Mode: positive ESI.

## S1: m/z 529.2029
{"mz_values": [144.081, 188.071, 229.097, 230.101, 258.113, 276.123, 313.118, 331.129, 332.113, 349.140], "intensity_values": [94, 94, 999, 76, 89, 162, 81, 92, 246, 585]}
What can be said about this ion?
Likely formula C23H32N2O12 ([M+H]+, ion C23H33N2O12+). Confidence 0.98. It comes off at 55 s.
Fragment ions: 349.140: C17H21N2O6+; 332.113: C17H18NO6+; 331.129: C17H19N2O5+; 276.123: C15H18NO4+; 258.113: C15H16NO3+; 229.097: C13H13N2O2+; 188.071: C11H10NO2+; 144.081: C10H10N+

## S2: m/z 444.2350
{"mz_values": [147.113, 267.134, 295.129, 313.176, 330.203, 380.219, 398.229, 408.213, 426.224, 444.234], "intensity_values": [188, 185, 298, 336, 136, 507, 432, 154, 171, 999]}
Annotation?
Likely formula C20H33N3O8 ([M+H]+, ion C20H34N3O8+). Likely class: Carboxylic acids and derivatives. Confidence 0.93. It comes off at 115 s.
Fragment ions: 444.234: C20H34N3O8+ precursor; 426.224: C20H32N3O7+ (H2O lost); 408.213: C20H30N3O6+ (2 H2O lost); 398.229: C19H32N3O6+ (CH2O2 lost); 380.219: C19H30N3O5+ (CH2O2 + H2O lost); 330.203: C15H28N3O5+; 313.176: C15H25N2O5+; 295.129: C14H19N2O5+; 267.134: C13H19N2O4+; 147.113: C6H15N2O2+

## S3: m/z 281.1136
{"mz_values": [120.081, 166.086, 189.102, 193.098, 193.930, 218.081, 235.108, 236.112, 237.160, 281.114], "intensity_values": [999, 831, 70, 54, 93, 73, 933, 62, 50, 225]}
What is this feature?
Level 3: C13H16N2O5 | [M+H]+ | Asp-Phe or isomer | NC(CC(=O)O)C(O)=NC(Cc1ccccc1)C(=O)O. Belongs to Organic acids and derivatives > Carboxylic acids and derivatives. It comes off at 85 s.
Fragment ions: 281.114: C13H17N2O5+ precursor; 235.108: C12H15N2O3+ (CH2O2 lost); 166.086: C9H12NO2+; 120.081: C8H10N+

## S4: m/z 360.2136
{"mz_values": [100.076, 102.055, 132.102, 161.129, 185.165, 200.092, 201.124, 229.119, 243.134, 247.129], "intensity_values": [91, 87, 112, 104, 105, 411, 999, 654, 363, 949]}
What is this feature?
Likely formula C16H29N3O6 ([M+H]+, ion C16H30N3O6+). Confidence 0.97. It comes off at 131 s.
Fragment ions: 247.129: C10H19N2O5+; 243.134: C11H19N2O4+; 229.119: C10H17N2O4+; 201.124: C9H17N2O3+; 200.092: C9H14NO4+; 185.165: C10H21N2O+; 161.129: C7H17N2O2+; 132.102: C6H14NO2+; 102.055: C4H8NO2+; 100.076: C5H10NO+

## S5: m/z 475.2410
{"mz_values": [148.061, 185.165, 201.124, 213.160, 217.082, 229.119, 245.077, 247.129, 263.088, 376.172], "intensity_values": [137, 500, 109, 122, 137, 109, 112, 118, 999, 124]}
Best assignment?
Likely formula C20H34N4O9 ([M+H]+, ion C20H35N4O9+). Likely class: Polypeptides. Confidence 0.98. It comes off at 43 s.
Fragment ions: 376.172: C15H26N3O8+ (C5H9NO lost); 263.088: C9H15N2O7+; 247.129: C10H19N2O5+; 245.077: C9H13N2O6+; 229.119: C10H17N2O4+; 217.082: C8H13N2O5+; 213.160: C11H21N2O2+; 201.124: C9H17N2O3+; 185.165: C10H21N2O+; 148.061: C5H10NO4+

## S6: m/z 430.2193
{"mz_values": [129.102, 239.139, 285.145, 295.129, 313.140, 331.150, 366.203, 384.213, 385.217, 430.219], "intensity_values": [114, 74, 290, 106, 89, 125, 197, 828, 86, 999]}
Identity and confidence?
Likely formula C19H31N3O8 ([M+H]+, ion C19H32N3O8+). Likely class: Carboxylic acids and derivatives. Confidence 0.96. It comes off at 107 s.
Fragment ions: 430.219: C19H32N3O8+ precursor; 384.213: C18H30N3O6+ (CH2O2 lost); 366.203: C18H28N3O5+ (CH2O2 + H2O lost); 331.150: C14H23N2O7+ (C5H9NO lost); 313.140: C14H21N2O6+; 295.129: C14H19N2O5+; 285.145: C13H21N2O5+; 239.139: C12H19N2O3+; 129.102: C6H13N2O+

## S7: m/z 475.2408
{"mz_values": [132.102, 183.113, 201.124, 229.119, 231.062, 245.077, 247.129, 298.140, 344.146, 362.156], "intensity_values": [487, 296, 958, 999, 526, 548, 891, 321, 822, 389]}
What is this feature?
Likely formula C20H34N4O9 ([M+H]+, ion C20H35N4O9+). Confidence 0.97. It comes off at 132 s.
Fragment ions: 362.156: C14H24N3O8+; 344.146: C14H22N3O7+; 298.140: C13H20N3O5+; 247.129: C10H19N2O5+; 245.077: C9H13N2O6+; 231.062: C8H11N2O6+; 229.119: C10H17N2O4+; 201.124: C9H17N2O3+; 183.113: C9H15N2O2+; 132.102: C6H14NO2+

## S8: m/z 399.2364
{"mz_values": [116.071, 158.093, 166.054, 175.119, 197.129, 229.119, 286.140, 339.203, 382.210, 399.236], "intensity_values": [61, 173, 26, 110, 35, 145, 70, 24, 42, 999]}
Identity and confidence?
Likely formula C17H30N6O5 ([M+H]+, ion C17H31N6O5+). Confidence 0.91. It comes off at 49 s.
Fragment ions: 399.236: C17H31N6O5+ precursor; 382.210: C17H28N5O5+ (NH3 lost); 339.203: C16H27N4O4+ (CH4N2O lost); 286.140: C12H20N3O5+; 229.119: C10H17N2O4+; 197.129: C10H17N2O2+; 175.119: C6H15N4O2+; 166.054: C11H6N2+•; 158.093: C6H12N3O2+; 116.071: C5H10NO2+

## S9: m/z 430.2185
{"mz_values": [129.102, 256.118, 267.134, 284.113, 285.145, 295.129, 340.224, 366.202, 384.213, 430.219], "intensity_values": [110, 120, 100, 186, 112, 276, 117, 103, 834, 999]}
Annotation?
Likely formula C19H31N3O8 ([M+H]+, ion C19H32N3O8+). Likely class: Carboxylic acids and derivatives. Confidence 0.97. It comes off at 118 s.
Fragment ions: 430.219: C19H32N3O8+ precursor; 384.213: C18H30N3O6+ (CH2O2 lost); 366.202: C18H28N3O5+ (CH2O2 + H2O lost); 340.224: C17H30N3O4+ (C2H2O4 lost); 295.129: C14H19N2O5+; 285.145: C13H21N2O5+; 284.113: C13H18NO6+; 267.134: C13H19N2O4+; 256.118: C12H18NO5+; 129.102: C6H13N2O+

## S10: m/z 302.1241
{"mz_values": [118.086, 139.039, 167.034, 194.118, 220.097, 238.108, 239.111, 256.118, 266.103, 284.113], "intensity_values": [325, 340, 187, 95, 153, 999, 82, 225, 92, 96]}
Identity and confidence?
Likely formula C13H19NO7 ([M+H]+, ion C13H20NO7+). Likely class: Carboxylic acids and derivatives. Confidence 0.98. It comes off at 132 s.
Fragment ions: 284.113: C13H18NO6+ (H2O lost); 266.103: C13H16NO5+ (2 H2O lost); 256.118: C12H18NO5+ (CH2O2 lost); 238.108: C12H16NO4+ (CH2O2 + H2O lost); 220.097: C12H14NO3+ (CH6O4 lost); 194.118: C11H16NO2+; 167.034: C8H7O4+; 139.039: C7H7O3+; 118.086: C5H12NO2+

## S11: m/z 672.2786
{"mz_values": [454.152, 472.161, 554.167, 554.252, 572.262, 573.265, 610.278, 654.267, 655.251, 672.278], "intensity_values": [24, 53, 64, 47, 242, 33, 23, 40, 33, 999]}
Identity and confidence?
Best formula C31H38FN7O9 as [M+H]+; not identified further. It comes off at 87 s.
Fragment ions: 672.278: C31H39FN7O9+ precursor; 655.251: C31H36FN6O9+ (NH3 lost); 654.267: C31H37FN7O8+ (H2O lost); 610.278: C30H37FN7O6+ (CH2O3 lost); 554.167: C26H25FN5O8+

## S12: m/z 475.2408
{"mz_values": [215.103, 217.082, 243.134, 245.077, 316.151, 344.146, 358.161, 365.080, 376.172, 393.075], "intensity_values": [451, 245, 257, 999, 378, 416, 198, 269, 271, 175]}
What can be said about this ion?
Likely formula C20H34N4O9 ([M+H]+, ion C20H35N4O9+). Likely class: Polypeptides. Confidence 0.98. It comes off at 106 s.
Fragment ions: 376.172: C15H26N3O8+ (C5H9NO lost); 358.161: C15H24N3O7+; 344.146: C14H22N3O7+; 316.151: C13H22N3O6+; 245.077: C9H13N2O6+; 243.134: C11H19N2O4+; 217.082: C8H13N2O5+; 215.103: C9H15N2O4+

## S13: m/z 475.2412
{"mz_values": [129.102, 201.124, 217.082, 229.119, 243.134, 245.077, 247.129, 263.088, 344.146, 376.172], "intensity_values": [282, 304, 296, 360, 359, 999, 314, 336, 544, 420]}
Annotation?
Likely formula C20H34N4O9 ([M+H]+, ion C20H35N4O9+). Likely class: Polypeptides. Confidence 0.95. It comes off at 123 s.
Fragment ions: 376.172: C15H26N3O8+ (C5H9NO lost); 344.146: C14H22N3O7+; 263.088: C9H15N2O7+; 247.129: C10H19N2O5+; 245.077: C9H13N2O6+; 243.134: C11H19N2O4+; 229.119: C10H17N2O4+; 217.082: C8H13N2O5+; 201.124: C9H17N2O3+; 129.102: C6H13N2O+

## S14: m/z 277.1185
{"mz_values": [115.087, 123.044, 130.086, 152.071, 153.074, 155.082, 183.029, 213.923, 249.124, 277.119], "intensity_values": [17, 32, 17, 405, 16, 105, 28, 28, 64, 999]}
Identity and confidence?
The ion is C14H17N2O4+. Likely class: Carboxylic acids and derivatives. Confidence 1.00. It comes off at 58 s.
Fragment ions: 277.119: C14H17N2O4+ precursor; 249.124: C13H17N2O3+ (CO lost); 155.082: C7H11N2O2+; 152.071: C8H10NO2+; 130.086: C6H12NO2+; 123.044: C7H7O2+; 115.087: C5H11N2O+

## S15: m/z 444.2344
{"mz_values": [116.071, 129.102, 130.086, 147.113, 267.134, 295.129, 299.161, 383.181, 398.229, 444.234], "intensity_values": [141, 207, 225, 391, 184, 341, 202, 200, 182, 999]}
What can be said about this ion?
Likely formula C20H33N3O8 ([M+H]+, ion C20H34N3O8+). Confidence 0.84. It comes off at 122 s.
Fragment ions: 444.234: C20H34N3O8+ precursor; 398.229: C19H32N3O6+ (CH2O2 lost); 383.181: C18H27N2O7+ (C2H7NO lost); 299.161: C14H23N2O5+; 295.129: C14H19N2O5+; 267.134: C13H19N2O4+; 147.113: C6H15N2O2+; 130.086: C6H12NO2+; 129.102: C6H13N2O+; 116.071: C5H10NO2+

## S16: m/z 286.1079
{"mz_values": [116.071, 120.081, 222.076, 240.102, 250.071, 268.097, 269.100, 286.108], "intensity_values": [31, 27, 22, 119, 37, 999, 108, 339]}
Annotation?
Likely formula C16H15NO4 ([M+H]+, ion C16H16NO4+). Confidence 0.95. It comes off at 100 s.
Fragment ions: 286.108: C16H16NO4+ precursor; 268.097: C16H14NO3+ (H2O lost); 240.102: C15H14NO2+ (CH2O2 lost)
Chance of each structure for C16H15NO4 [M+H]+: Coumarin 343, O=C(O)c1cc2cc3c4c(c2oc1=O)CCCN4CCC3 0.38; Colletopyrandione, Cc1oc(=O)c(C2=Nc3ccccc3C2(C)O)c(O)c1C 0.03; other 0.59

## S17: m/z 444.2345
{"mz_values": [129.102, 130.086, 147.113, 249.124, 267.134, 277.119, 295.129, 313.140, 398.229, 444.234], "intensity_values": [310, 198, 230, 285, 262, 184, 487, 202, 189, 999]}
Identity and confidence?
Likely formula C20H33N3O8 ([M+H]+, ion C20H34N3O8+). Confidence 0.85. It comes off at 133 s.
Fragment ions: 444.234: C20H34N3O8+ precursor; 398.229: C19H32N3O6+ (CH2O2 lost); 313.140: C14H21N2O6+; 295.129: C14H19N2O5+; 267.134: C13H19N2O4+; 249.124: C13H17N2O3+; 147.113: C6H15N2O2+; 130.086: C6H12NO2+; 129.102: C6H13N2O+

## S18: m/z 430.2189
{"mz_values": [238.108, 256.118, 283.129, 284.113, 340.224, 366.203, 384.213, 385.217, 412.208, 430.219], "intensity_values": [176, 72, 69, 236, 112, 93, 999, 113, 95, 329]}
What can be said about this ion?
Likely formula C19H31N3O8 ([M+H]+, ion C19H32N3O8+). Likely class: Carboxylic acids and derivatives. Confidence 0.96. It comes off at 123 s.
Fragment ions: 430.219: C19H32N3O8+ precursor; 412.208: C19H30N3O7+ (H2O lost); 384.213: C18H30N3O6+ (CH2O2 lost); 366.203: C18H28N3O5+ (CH2O2 + H2O lost); 340.224: C17H30N3O4+ (C2H2O4 lost); 284.113: C13H18NO6+; 283.129: C13H19N2O5+; 256.118: C12H18NO5+; 238.108: C12H16NO4+

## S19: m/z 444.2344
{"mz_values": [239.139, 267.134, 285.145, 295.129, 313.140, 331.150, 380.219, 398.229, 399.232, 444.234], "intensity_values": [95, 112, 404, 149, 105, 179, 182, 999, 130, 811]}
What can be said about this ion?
Likely formula C20H33N3O8 ([M+H]+, ion C20H34N3O8+). Likely class: Carboxylic acids and derivatives. Confidence 0.94. It comes off at 146 s.
Fragment ions: 444.234: C20H34N3O8+ precursor; 398.229: C19H32N3O6+ (CH2O2 lost); 380.219: C19H30N3O5+ (CH2O2 + H2O lost); 331.150: C14H23N2O7+; 313.140: C14H21N2O6+; 295.129: C14H19N2O5+; 285.145: C13H21N2O5+; 267.134: C13H19N2O4+; 239.139: C12H19N2O3+

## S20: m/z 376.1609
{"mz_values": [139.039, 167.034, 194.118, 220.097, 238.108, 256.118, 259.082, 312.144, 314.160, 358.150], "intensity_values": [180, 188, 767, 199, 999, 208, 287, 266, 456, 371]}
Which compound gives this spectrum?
The ion is C16H26NO9+. Likely class: Carboxylic acids and derivatives. Confidence 0.99. It comes off at 138 s.
Fragment ions: 358.150: C16H24NO8+ (H2O lost); 314.160: C15H24NO6+ (CH2O3 lost); 312.144: C15H22NO6+ (CH2O2 + H2O lost); 259.082: C11H15O7+; 256.118: C12H18NO5+; 238.108: C12H16NO4+; 194.118: C11H16NO2+; 167.034: C8H7O4+; 139.039: C7H7O3+

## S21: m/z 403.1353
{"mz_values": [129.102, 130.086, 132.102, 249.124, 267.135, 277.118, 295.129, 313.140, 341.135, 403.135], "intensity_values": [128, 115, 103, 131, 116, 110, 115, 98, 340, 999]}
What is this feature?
Ion C16H23N2O10+; neutral C16H22N2O10, RDBE 7; structure open. It comes off at 60 s.
Fragment ions: 403.135: C16H23N2O10+ precursor; 341.135: C15H21N2O7+ (CH2O3 lost); 313.140: C14H21N2O6+ (C2H2O4 lost); 295.129: C14H19N2O5+; 277.118: C14H17N2O4+; 267.135: C13H19N2O4+; 249.124: C13H17N2O3+; 132.102: C6H14NO2+; 130.086: C6H12NO2+; 129.102: C6H13N2O+

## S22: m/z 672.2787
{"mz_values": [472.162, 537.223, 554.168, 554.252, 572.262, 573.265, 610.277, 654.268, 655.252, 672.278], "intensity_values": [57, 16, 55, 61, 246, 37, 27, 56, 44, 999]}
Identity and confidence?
Ion C31H39FN7O9+; neutral C31H38FN7O9, RDBE 16; structure open. It comes off at 103 s.
Fragment ions: 672.278: C31H39FN7O9+ precursor; 655.252: C31H36FN6O9+ (NH3 lost); 654.268: C31H37FN7O8+ (H2O lost); 610.277: C30H37FN7O6+ (CH2O3 lost); 554.168: C26H25FN5O8+

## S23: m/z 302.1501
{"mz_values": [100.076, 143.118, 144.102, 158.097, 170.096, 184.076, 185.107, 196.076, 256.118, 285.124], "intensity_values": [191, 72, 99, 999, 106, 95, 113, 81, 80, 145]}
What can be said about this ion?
Likely formula C16H19N3O3 ([M+H]+, ion C16H20N3O3+). Confidence 0.96. It comes off at 113 s.
Fragment ions: 285.124: C16H17N2O3+ (NH3 lost); 196.076: C13H10NO+; 185.107: C12H13N2+; 184.076: C12H10NO+; 170.096: C12H12N+; 158.097: C11H12N+; 144.102: C7H14NO2+; 143.118: C7H15N2O+; 100.076: C5H10NO+
Chance of each structure for C16H19N3O3 [M+H]+: CC(NC(=O)C1Cc2c([nH]c3ccccc23)C(C)N1)C(=O)O (in silico) 0.16; other 0.84

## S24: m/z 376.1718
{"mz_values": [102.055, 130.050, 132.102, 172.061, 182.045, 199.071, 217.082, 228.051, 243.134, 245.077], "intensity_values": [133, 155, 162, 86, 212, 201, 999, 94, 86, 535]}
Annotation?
Likely formula C15H25N3O8 ([M+H]+, ion C15H26N3O8+). Confidence 1.00. It comes off at 76 s.
Fragment ions: 245.077: C9H13N2O6+; 243.134: C11H19N2O4+; 228.051: C9H10NO6+; 217.082: C8H13N2O5+; 199.071: C8H11N2O4+; 182.045: C8H8NO4+; 172.061: C7H10NO4+; 132.102: C6H14NO2+; 130.050: C5H8NO3+; 102.055: C4H8NO2+

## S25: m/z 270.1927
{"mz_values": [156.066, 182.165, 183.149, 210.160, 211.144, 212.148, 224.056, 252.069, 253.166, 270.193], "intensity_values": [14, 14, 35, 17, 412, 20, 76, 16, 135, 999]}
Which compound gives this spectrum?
Likely formula C12H23N5O2 ([M+H]+, ion C12H24N5O2+). Likely class: Carboxylic acids and derivatives. Confidence 0.99. It comes off at 40 s.
Fragment ions: 270.193: C12H24N5O2+ precursor; 253.166: C12H21N4O2+ (NH3 lost); 211.144: C11H19N2O2+ (CH5N3 lost); 210.160: C11H20N3O+ (CH4N2O lost); 183.149: C10H19N2O+ (C2H5N3O lost)
Chance of each structure for C12H23N5O2 [M+H]+: cyclo(L-Leu-Arg), CC(C)CC1NC(=O)C(CCCNC(=N)N)NC1=O 0.43; CCC(C)C1NC(=O)C(CCCNC(=N)N)NC1=O (in silico) 0.04; other 0.53

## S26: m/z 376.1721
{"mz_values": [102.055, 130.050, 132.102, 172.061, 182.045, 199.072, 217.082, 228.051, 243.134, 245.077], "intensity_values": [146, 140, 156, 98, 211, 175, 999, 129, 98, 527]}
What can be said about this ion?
Likely formula C15H25N3O8 ([M+H]+, ion C15H26N3O8+). Confidence 1.00. It comes off at 71 s.
Fragment ions: 245.077: C9H13N2O6+; 243.134: C11H19N2O4+; 228.051: C9H10NO6+; 217.082: C8H13N2O5+; 199.072: C8H11N2O4+; 182.045: C8H8NO4+; 172.061: C7H10NO4+; 132.102: C6H14NO2+; 130.050: C5H8NO3+; 102.055: C4H8NO2+

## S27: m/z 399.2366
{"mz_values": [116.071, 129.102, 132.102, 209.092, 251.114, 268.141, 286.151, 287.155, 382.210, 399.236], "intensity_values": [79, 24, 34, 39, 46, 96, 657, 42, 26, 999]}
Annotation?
Likely formula C17H30N6O5 ([M+H]+, ion C17H31N6O5+). Confidence 0.95. It comes off at 101 s.
Fragment ions: 399.236: C17H31N6O5+ precursor; 382.210: C17H28N5O5+ (NH3 lost); 286.151: C11H20N5O4+; 268.141: C11H18N5O3+; 251.114: C11H15N4O3+; 209.092: C10H13N2O3+; 132.102: C6H14NO2+; 116.071: C5H10NO2+

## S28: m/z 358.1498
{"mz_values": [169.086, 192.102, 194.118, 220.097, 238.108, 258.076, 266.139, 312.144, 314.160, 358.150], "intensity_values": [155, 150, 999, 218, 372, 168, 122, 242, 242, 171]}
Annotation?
The ion is C16H24NO8+. Confidence 1.00. It comes off at 139 s.
Fragment ions: 358.150: C16H24NO8+ precursor; 314.160: C15H24NO6+ (CO2 lost); 312.144: C15H22NO6+ (CH2O2 lost); 266.139: C14H20NO4+ (C2H4O4 lost); 258.076: C14H12NO4+; 238.108: C12H16NO4+; 220.097: C12H14NO3+; 194.118: C11H16NO2+; 192.102: C11H14NO2+; 169.086: C9H13O3+

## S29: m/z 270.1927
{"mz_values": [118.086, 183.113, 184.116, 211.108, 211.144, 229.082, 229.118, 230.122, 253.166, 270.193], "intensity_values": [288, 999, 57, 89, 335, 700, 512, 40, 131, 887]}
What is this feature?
Likely formula C12H23N5O2 ([M+H]+, ion C12H24N5O2+). Likely class: Carboxylic acids and derivatives. Confidence 0.92. It comes off at 56 s.
Fragment ions: 270.193: C12H24N5O2+ precursor; 253.166: C12H21N4O2+ (NH3 lost); 211.144: C11H19N2O2+ (CH5N3 lost); 183.113: C9H15N2O2+ (C3H9N3 lost); 118.086: C5H12NO2+
Chance of each structure for C12H23N5O2 [M+H]+: cyclo(L-Leu-Arg), CC(C)CC1NC(=O)C(CCCNC(=N)N)NC1=O 0.27; CCC(C)C1NC(=O)C(CCCNC(=N)N)NC1=O (in silico) 0.03; other 0.70

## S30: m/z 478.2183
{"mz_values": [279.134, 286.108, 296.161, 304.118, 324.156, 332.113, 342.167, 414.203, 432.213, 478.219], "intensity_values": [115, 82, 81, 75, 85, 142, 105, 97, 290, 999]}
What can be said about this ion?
Likely formula C23H31N3O8 ([M+H]+, ion C23H32N3O8+). Confidence 0.93. It comes off at 139 s.
Fragment ions: 478.219: C23H32N3O8+ precursor; 432.213: C22H30N3O6+ (CH2O2 lost); 414.203: C22H28N3O5+ (CH2O2 + H2O lost); 342.167: C15H24N3O6+; 332.113: C17H18NO6+; 324.156: C15H22N3O5+; 304.118: C16H18NO5+; 296.161: C14H22N3O4+; 286.108: C16H16NO4+; 279.134: C14H19N2O4+

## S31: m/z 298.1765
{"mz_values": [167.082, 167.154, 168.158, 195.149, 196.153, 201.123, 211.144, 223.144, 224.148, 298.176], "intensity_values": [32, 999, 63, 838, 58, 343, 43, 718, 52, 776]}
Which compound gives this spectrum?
Ion formula probably C14H24N3O4+. Confidence 0.52. It comes off at 87 s.
Fragment ions: 298.176: C14H24N3O4+ precursor; 223.144: C12H19N2O2+ (C2H5NO2 lost); 211.144: C11H19N2O2+ (C3H5NO2 lost); 201.123: C9H17N2O3+ (C5H7NO lost); 195.149: C11H19N2O+; 167.154: C10H19N2+

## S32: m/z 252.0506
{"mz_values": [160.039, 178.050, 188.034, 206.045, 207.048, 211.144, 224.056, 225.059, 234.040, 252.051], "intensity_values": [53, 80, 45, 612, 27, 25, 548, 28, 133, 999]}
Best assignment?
Likely formula C11H9NO6 ([M+H]+, ion C11H10NO6+). Confidence 0.94. It comes off at 119 s.
Fragment ions: 252.051: C11H10NO6+ precursor; 234.040: C11H8NO5+ (H2O lost); 224.056: C10H10NO5+ (CO lost); 206.045: C10H8NO4+ (CH2O2 lost); 188.034: C10H6NO3+ (CH2O2 + H2O lost); 178.050: C9H8NO3+ (C2H2O3 lost); 160.039: C9H6NO2+ (C2H4O4 lost)
Chance of each structure for C11H9NO6 [M+H]+: O=C(O)c1cc(C(=O)O)c2c(n1)C(O)C(O)C=C2 (in silico) 0.13; other 0.87

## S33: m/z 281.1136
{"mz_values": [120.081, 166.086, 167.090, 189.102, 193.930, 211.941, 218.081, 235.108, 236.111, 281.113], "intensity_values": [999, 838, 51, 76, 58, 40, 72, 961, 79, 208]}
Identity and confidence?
Tentative: Asp-Phe (C13H16N2O5, [M+H]+), c1cccc(CC(N=C(O)C(N)CC(=O)O)C(=O)O)c1, or a close isomer. Belongs to Organic acids and derivatives / Carboxylic acids and derivatives. It comes off at 69 s.
Fragment ions: 281.113: C13H17N2O5+ precursor; 235.108: C12H15N2O3+ (CH2O2 lost); 166.086: C9H12NO2+; 120.081: C8H10N+

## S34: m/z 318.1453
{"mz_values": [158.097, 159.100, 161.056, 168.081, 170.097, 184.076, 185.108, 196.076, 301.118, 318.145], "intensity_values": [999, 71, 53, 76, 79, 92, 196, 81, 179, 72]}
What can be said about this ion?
Likely formula C16H19N3O4 ([M+H]+, ion C16H20N3O4+). Likely class: Harmala alkaloids. Confidence 1.00. It comes off at 95 s.
Fragment ions: 318.145: C16H20N3O4+ precursor; 301.118: C16H17N2O4+ (NH3 lost); 196.076: C13H10NO+; 185.108: C12H13N2+; 184.076: C12H10NO+; 170.097: C12H12N+; 168.081: C12H10N+; 161.056: C5H9N2O4+; 158.097: C11H12N+
Chance of each structure for C16H19N3O4 [M+H]+: CC1NC(C(=O)NC(CO)C(=O)O)Cc2c1[nH]c1ccccc21 (in silico) 0.14; other 0.86

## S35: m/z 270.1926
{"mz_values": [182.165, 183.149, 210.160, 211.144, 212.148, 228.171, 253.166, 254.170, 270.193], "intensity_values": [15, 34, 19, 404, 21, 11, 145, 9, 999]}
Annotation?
Likely formula C12H23N5O2 ([M+H]+, ion C12H24N5O2+). Likely class: Carboxylic acids and derivatives. Confidence 0.99. It comes off at 45 s.
Fragment ions: 270.193: C12H24N5O2+ precursor; 253.166: C12H21N4O2+ (NH3 lost); 211.144: C11H19N2O2+ (CH5N3 lost); 210.160: C11H20N3O+ (CH4N2O lost); 183.149: C10H19N2O+ (C2H5N3O lost)
Chance of each structure for C12H23N5O2 [M+H]+: cyclo(L-Leu-Arg), CC(C)CC1NC(=O)C(CCCNC(=N)N)NC1=O 0.43; CCC(C)C1NC(=O)C(CCCNC(=N)N)NC1=O (in silico) 0.04; other 0.53

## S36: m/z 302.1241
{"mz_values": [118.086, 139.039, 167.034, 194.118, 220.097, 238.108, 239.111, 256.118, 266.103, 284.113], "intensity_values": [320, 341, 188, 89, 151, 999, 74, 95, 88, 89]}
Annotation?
The ion is C13H20NO7+. Confidence 0.91. It comes off at 121 s.
Fragment ions: 284.113: C13H18NO6+ (H2O lost); 266.103: C13H16NO5+ (2 H2O lost); 256.118: C12H18NO5+ (CH2O2 lost); 238.108: C12H16NO4+ (CH2O2 + H2O lost); 220.097: C12H14NO3+ (CH6O4 lost); 194.118: C11H16NO2+; 167.034: C8H7O4+; 139.039: C7H7O3+; 118.086: C5H12NO2+

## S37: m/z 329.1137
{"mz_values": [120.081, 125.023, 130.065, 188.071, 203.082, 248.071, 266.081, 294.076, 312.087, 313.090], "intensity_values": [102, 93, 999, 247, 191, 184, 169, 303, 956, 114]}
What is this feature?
Likely formula C17H16N2O5 ([M+H]+, ion C17H17N2O5+). Confidence 0.97. It comes off at 114 s.
Fragment ions: 312.087: C17H14NO5+ (NH3 lost); 294.076: C17H12NO4+ (H2O + NH3 lost); 266.081: C16H12NO3+ (CH5NO2 lost); 248.071: C16H10NO2+ (CH7NO3 lost); 203.082: C11H11N2O2+; 188.071: C11H10NO2+; 130.065: C9H8N+; 125.023: C6H5O3+; 120.081: C8H10N+

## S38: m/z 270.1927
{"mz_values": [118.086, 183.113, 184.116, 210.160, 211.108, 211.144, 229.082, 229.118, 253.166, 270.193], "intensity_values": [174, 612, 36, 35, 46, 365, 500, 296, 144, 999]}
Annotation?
Likely formula C12H23N5O2 ([M+H]+, ion C12H24N5O2+). Likely class: Carboxylic acids and derivatives. Confidence 0.92. It comes off at 61 s.
Fragment ions: 270.193: C12H24N5O2+ precursor; 253.166: C12H21N4O2+ (NH3 lost); 211.144: C11H19N2O2+ (CH5N3 lost); 210.160: C11H20N3O+ (CH4N2O lost); 183.113: C9H15N2O2+ (C3H9N3 lost); 118.086: C5H12NO2+
Chance of each structure for C12H23N5O2 [M+H]+: cyclo(L-Leu-Arg), CC(C)CC1NC(=O)C(CCCNC(=N)N)NC1=O 0.27; CCC(C)C1NC(=O)C(CCCNC(=N)N)NC1=O (in silico) 0.03; other 0.70

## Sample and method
Source: Streptomyces sp. BK387
MS platform: Q Exactive
Preparation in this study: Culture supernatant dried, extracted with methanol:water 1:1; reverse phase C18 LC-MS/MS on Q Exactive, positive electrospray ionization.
Sample: method: C18 reverse phase, positive mode, Q Exactive; medium: R2A; material: culture supernatant; extract: methanol-water (1:1); strain: Streptomyces sp. BK387
Dataset: Populus trees 153 microbial isolates
Keywords: Populus tree, Plant-microbiome
